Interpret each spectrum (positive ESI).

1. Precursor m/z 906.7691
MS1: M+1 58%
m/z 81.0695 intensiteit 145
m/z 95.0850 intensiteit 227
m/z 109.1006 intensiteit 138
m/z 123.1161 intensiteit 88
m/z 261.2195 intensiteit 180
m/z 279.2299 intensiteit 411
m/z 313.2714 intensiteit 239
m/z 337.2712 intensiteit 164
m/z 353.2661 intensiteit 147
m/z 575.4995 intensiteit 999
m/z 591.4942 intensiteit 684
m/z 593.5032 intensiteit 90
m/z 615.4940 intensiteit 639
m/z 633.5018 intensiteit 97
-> Ion formula probably C55H104NO8+. It comes off at 776 s. CE 27.
Peaks:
  81.0695: C6H9+
  95.0850: C7H11+
  109.1006: C8H13+
  123.1161: C9H15+
  261.2195: C18H29O+
  279.2299: C18H31O2+
  313.2714: C19H37O3+
  337.2712: C21H37O3+
  353.2661: C21H37O4+
  575.4995: C37H67O4+
  591.4942: C37H67O5+
  633.5018: C39H69O6+

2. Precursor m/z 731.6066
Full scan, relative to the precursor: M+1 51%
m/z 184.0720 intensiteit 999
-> SM 36:1;O2, C41H83N2O6P, [M+H]+; sphingomyelin by its class-specific fragments. Sum composition; the individual chains are not resolved. It comes off at 775 s. CE 27.
Peaks:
  184.0720: C5H15NO4P+

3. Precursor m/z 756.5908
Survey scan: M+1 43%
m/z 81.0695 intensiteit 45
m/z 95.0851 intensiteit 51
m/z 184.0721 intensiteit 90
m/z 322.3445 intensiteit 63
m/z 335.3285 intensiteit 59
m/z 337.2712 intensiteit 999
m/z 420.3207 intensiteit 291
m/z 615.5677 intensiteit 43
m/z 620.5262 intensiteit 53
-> The ion is C43H83NO7P+. Class: Glycerophospholipids. (p = 1.00). It comes off at 775 s. CE 27.
Peaks:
  81.0695: C6H9+
  95.0851: C7H11+
  184.0721: C5H15NO4P+
  322.3445: C22H44N+
  335.3285: C23H43O+
  337.2712: C21H37O3+
  420.3207: C22H47NO4P+
  615.5677: C41H75O3+

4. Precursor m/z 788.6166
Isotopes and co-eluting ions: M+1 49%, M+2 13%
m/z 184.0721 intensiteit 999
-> Likely formula C44H86NO8P ([M+H]+, ion C44H87NO8P+). Class: Glycerophospholipids. (p = 0.99). It comes off at 774 s. CE 27.
Peaks:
  184.0721: C5H15NO4P+

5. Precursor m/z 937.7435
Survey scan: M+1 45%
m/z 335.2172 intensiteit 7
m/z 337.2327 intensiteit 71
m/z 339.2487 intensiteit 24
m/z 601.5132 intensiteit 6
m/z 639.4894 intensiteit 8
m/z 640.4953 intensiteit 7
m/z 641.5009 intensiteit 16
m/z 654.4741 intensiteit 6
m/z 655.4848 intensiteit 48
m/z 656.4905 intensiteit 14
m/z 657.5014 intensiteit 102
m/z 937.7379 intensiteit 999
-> Ion formula probably C57H102NaO8+. It comes off at 774 s. CE 27.
Peaks:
  641.5009: C37H69O8+
  937.7379: C57H102NaO8+ (precursor)

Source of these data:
Organism: Helicoverpa armigera
Mass spectrometer: Thermo Fusion Tribrid Orbitrap
This injection: time: early response (0.5-6 h); treatment: artificial diet (control); method: positive mode; medium: artificial diet; material: whole larvae; sample source: Early
Project: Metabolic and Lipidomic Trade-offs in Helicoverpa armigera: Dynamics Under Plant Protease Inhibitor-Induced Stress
